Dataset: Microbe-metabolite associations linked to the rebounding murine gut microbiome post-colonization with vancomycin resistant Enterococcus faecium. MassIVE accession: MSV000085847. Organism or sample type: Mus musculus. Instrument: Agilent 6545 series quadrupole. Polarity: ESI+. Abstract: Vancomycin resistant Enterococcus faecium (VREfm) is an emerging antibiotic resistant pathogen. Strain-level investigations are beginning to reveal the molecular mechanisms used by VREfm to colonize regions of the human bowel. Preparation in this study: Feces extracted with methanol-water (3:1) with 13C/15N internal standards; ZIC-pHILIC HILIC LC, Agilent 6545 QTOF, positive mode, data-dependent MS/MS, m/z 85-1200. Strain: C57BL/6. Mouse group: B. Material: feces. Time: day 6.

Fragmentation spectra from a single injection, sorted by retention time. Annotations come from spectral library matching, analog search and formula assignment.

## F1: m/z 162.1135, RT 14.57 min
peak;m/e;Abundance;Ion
1;41.0382;4;
2;42.0328;1;
3;43.0175;63;C2H3O+
4;43.0533;3;
5;44.0491;2;
6;45.0574;2;
7;55.0541;28;C4H7+
8;56.0506;1;
9;57.0332;21;C3H5O+
10;58.0647;3;
11;59.0724;6;
12;60.0806;88;C3H10N+
13;61.0275;2;
14;70.0652;4;
15;71.0495;1;
16;72.0432;1;
17;73.0645;11;C4H9O+ loss of C3H7NO2
18;84.0441;2;
19;84.0803;11;C5H10N+ loss of C2H6O3
20;85.0283;57;C4H5O2+ loss of C3H11NO
21;90.0556;3;
22;102.0543;1;
23;102.0910;54;C5H12NO+ loss of C2H4O2
24;103.0388;100;C4H7O3+ loss of C3H9N
25;103.0931;2;
26;162.1124;42;precursor
What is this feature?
Composition C7H16NO3+; not identified further.

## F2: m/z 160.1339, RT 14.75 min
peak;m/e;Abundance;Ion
1;43.0172;1;
2;55.0543;6;C4H7+
3;59.0486;1;C3H7O+
4;60.0806;18;C3H10N+
5;83.0492;5;C5H7O+ loss of C3H11NO
6;86.0599;1;
7;87.0434;1;
8;96.0816;1;
9;101.0597;24;C5H9O2+ loss of C3H9N
10;104.0695;1;
11;142.0859;1;
12;160.1333;100;precursor
Annotation?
Composition C8H18NO2+; not identified further.

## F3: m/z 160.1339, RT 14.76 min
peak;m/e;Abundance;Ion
1;43.0173;10;C2H3O+
2;44.0491;1;
3;45.0569;1;
4;55.0542;100;C4H7+
5;57.0332;1;
6;57.0440;2;
7;58.0647;4;
8;59.0488;28;C3H7O+
9;59.0720;2;
10;60.0806;67;C3H10N+
11;73.0653;1;
12;83.0490;36;C5H7O+ loss of C3H11NO
13;86.0599;1;
14;87.0439;3;
15;96.0805;3;
16;101.0596;52;C5H9O2+ loss of C3H9N
17;160.1331;15;precursor
Annotation?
Composition C8H18NO2+; not identified further.

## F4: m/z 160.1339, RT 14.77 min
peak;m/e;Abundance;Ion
1;41.0381;7;C3H5+
2;43.0174;10;C2H3O+
3;44.0492;21;C2H6N+
4;45.0329;5;C2H5O+
5;45.0571;20;
6;53.0380;4;C4H5+
7;55.0177;1;
8;55.0540;100;C4H7+
9;57.0435;2;
10;58.0649;35;C3H8N+
11;59.0488;25;C3H7O+
12;59.0725;4;
13;60.0806;35;C3H10N+
14;69.0341;1;
Identity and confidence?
Composition C8H18NO2+; not identified further.

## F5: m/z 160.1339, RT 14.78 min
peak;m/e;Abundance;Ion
1;43.0177;1;
2;55.0540;5;C4H7+
3;59.0489;1;C3H7O+
4;60.0806;20;C3H10N+
5;83.0490;5;C5H7O+ loss of C3H11NO
6;96.0799;1;
7;101.0596;23;C5H9O2+ loss of C3H9N
8;104.0699;1;
9;160.1334;100;precursor
Identity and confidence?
Composition C8H18NO2+; not identified further.

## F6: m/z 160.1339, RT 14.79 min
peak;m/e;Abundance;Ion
1;43.0174;7;C2H3O+
2;45.0335;1;
3;45.0571;2;
4;55.0542;100;C4H7+
5;57.0437;2;
6;58.0649;4;
7;59.0490;26;C3H7O+
8;59.0726;2;
9;60.0807;62;C3H10N+
10;73.0646;1;
11;83.0493;33;C5H7O+ loss of C3H11NO
12;86.0596;1;
13;87.0445;2;
14;96.0803;1;
15;101.0596;52;C5H9O2+ loss of C3H9N
16;160.1331;15;precursor
Annotation?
Composition C8H18NO2+; not identified further.

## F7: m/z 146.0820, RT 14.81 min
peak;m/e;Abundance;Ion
1;43.0177;4;C2H3O+
2;45.0336;1;
3;60.0806;20;C3H10N+ loss of C3H2O3
4;82.0654;3;
5;84.0800;1;
6;87.0439;34;C4H7O2+ loss of C2H5NO
7;100.0757;100;C5H10NO+ loss of CH2O2
8;128.0704;8;C6H10NO2+ loss of H2O
9;146.0813;77;precursor
Identity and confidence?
Ion C6H12NO3+, likely [M+H]+ of C6H11NO3; structure open. Likely class: Carboxylic acids and derivatives.
Structure candidates for C6H11NO3 [M+H]+, most likely first: CN1CC(O)CC1C(=O)O: 11%; O=C(O)C1CCC(O)CN1: 3%; not listed: 86%

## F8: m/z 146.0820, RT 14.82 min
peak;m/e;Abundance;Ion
1;41.0382;26;C3H5+
2;42.0335;23;C2H4N+
3;43.0177;49;C2H3O+
4;43.0420;3;
5;43.0528;2;
6;44.0494;96;C2H6N+
7;44.9971;4;
8;45.0333;100;C2H5O+
9;45.0573;12;
10;53.0388;2;C4H5+ loss of C2H7NO3
11;54.0330;3;C3H4N+ loss of C3H8O3
12;55.0186;2;C3H3O+ loss of C3H9NO2
13;55.0413;1;
14;55.0540;9;C4H7+ loss of C2H5NO3
15;56.0493;5;C3H6N+ loss of C3H6O3
16;57.0335;27;C3H5O+ loss of C3H7NO2
17;57.0572;2;
18;58.0284;7;
19;58.0650;37;C3H8N+ loss of C3H4O3
20;59.0723;5;
21;60.0804;8;
22;65.0380;2;
23;67.0418;21;
24;68.0495;6;C4H6N+ loss of C2H6O3
25;69.0340;5;
26;69.0570;3;
27;70.0292;1;
28;70.0659;3;C4H8N+ loss of C2H4O3
29;72.0807;2;
30;74.0234;2;
31;80.0485;3;C5H6N+ loss of CH6O3
32;82.0648;51;C5H8N+ loss of CH2O2 + H2O
33;83.0725;4;
34;84.0790;2;
35;98.0594;8;
36;100.0753;42;
Identity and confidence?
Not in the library, but it fragments like N,N-Bis(2-hydroxyethyl)formamide (O=CN(CCO)CCO) offset by +12.0000 = +C. Formula C6H11NO3, [M+H]+. The scaffold is a hypothesis.

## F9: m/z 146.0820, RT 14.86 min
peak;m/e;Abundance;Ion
1;43.0174;4;C2H3O+
2;45.0333;3;
3;60.0803;27;C3H10N+ loss of C3H2O3
4;72.0805;2;
5;82.0649;2;
6;84.0806;1;
7;87.0436;49;C4H7O2+ loss of C2H5NO
8;100.0753;100;C5H10NO+ loss of CH2O2
9;128.0705;7;C6H10NO2+ loss of H2O
10;146.0810;71;precursor
Best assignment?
Ion C6H12NO3+, likely [M+H]+ of C6H11NO3; structure open. Likely class: Carboxylic acids and derivatives.
Structure candidates for C6H11NO3 [M+H]+, most likely first: CN1CC(O)CC1C(=O)O: 11%; O=C(O)C1CCC(O)CN1: 3%; not listed: 86%

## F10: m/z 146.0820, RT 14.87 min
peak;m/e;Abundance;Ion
1;41.0378;2;
2;42.0330;2;
3;43.0173;21;C2H3O+
4;44.0490;5;C2H6N+
5;45.0328;18;C2H5O+
6;55.0543;2;
7;57.0330;3;
8;60.0804;22;C3H10N+ loss of C3H2O3
9;69.0334;2;
10;72.0809;2;
11;82.0642;9;C5H8N+ loss of CH2O2 + H2O
12;83.0723;3;
13;84.0802;3;
14;87.0437;50;C4H7O2+ loss of C2H5NO
15;98.0599;2;
16;100.0753;100;C5H10NO+ loss of CH2O2
17;128.0701;3;
18;146.0810;2;precursor
What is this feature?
Ion C6H12NO3+, likely [M+H]+ of C6H11NO3; structure open.
Structure candidates for C6H11NO3 [M+H]+, most likely first: CN1CC(O)CC1C(=O)O: 11%; O=C(O)C1CCC(O)CN1: 3%; not listed: 86%

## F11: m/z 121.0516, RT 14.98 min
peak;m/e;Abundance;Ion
1;40.0178;1;C2H2N+ loss of C3H3N3
2;43.0289;2;
3;52.0177;4;C3H2N+ loss of C2H3N3
4;67.0287;10;C3H3N2+ loss of C2H2N2
5;94.0400;45;C4H4N3+ loss of HCN
6;121.0508;100;precursor
What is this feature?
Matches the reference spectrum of Purine. Formula C5H4N4, ion [M+H]+, structure c1ncc2nc[nH]c2n1.

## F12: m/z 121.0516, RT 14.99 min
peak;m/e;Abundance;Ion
1;40.0175;32;C2H2N+ loss of C3H3N3
2;41.0263;1;
3;43.0286;3;
4;52.0179;23;C3H2N+ loss of C2H3N3
5;67.0289;100;C3H3N2+ loss of C2H2N2
6;77.0128;2;
7;94.0398;28;C4H4N3+ loss of HCN
8;121.0502;5;precursor
Identity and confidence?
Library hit: Purine; C5H4N4; [M+H]+; c1ncc2nc[nH]c2n1. Isomers are not excluded.

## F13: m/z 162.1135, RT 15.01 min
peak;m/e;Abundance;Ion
1;43.0175;1;C2H3O+
2;60.0807;12;C3H10N+
3;85.0284;2;C4H5O2+ loss of C3H11NO
4;102.0911;3;C5H12NO+ loss of C2H4O2
5;103.0390;13;C4H7O3+ loss of C3H9N
6;162.1128;100;precursor
Annotation?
Composition C7H16NO3+; not identified further.

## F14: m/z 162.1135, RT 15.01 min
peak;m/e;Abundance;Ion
1;41.0383;4;C3H5+
2;43.0176;60;C2H3O+
3;44.0495;2;
4;45.0576;1;
5;56.0493;3;
6;57.0334;18;C3H5O+
7;58.0649;4;C3H8N+
8;59.0729;4;
9;60.0807;95;C3H10N+
10;61.0280;2;
11;85.0284;75;C4H5O2+ loss of C3H11NO
12;102.0913;48;C5H12NO+ loss of C2H4O2
13;103.0391;100;C4H7O3+ loss of C3H9N
14;162.1124;41;precursor
Best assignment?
Composition C7H16NO3+; not identified further.

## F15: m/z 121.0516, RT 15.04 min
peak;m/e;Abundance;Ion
1;40.0177;1;C2H2N+ loss of C3H3N3
2;43.0284;1;
3;52.0178;3;C3H2N+ loss of C2H3N3
4;67.0289;11;C3H3N2+ loss of C2H2N2
5;94.0400;42;C4H4N3+ loss of HCN
6;121.0510;100;precursor
What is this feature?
Putatively Purine (C5H4N4, [M+H]+): c1ncc2nc[nH]c2n1 Regioisomers cannot be ruled out by MS2.

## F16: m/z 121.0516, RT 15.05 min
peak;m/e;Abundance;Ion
1;40.0178;34;C2H2N+ loss of C3H3N3
2;42.0340;1;
3;43.0280;3;
4;51.0223;1;
5;52.0182;17;C3H2N+ loss of C2H3N3
6;67.0289;100;C3H3N2+ loss of C2H2N2
7;77.0128;4;
8;94.0399;28;C4H4N3+ loss of HCN
9;121.0514;7;precursor
Which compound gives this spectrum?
Purine, C5H4N4, [M+H]+, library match (level 2). SMILES c1ncc2nc[nH]c2n1 Regioisomers cannot be ruled out by MS2.

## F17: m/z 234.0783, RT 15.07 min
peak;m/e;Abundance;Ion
1;70.0643;1;
2;72.0802;1;
3;112.0729;14;C4H11NNaO+
4;144.9924;100;C3H6NaO3S+ loss of C4H11NO
5;145.0565;1;
6;234.0770;11;precursor
Identity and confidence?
Ion C7H17NNaO4S+, likely [M+Na]+ of C7H17NO4S; structure open.
Structure candidates for C7H17NO4S [M+Na]+, most likely first: C[N+](C)(CCO)CCCS(=O)(=O)[O-]: 37%; not listed: 63%

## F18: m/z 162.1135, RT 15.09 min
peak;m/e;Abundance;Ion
1;43.0174;2;C2H3O+
2;60.0804;14;C3H10N+
3;85.0278;3;C4H5O2+ loss of C3H11NO
4;102.0544;3;C4H8NO2+ loss of C3H8O
5;102.0908;3;C5H12NO+ loss of C2H4O2
6;103.0386;13;C4H7O3+ loss of C3H9N
7;116.0704;1;C5H10NO2+ loss of C2H6O
8;162.1120;100;precursor
Annotation?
Composition C7H16NO3+; not identified further.
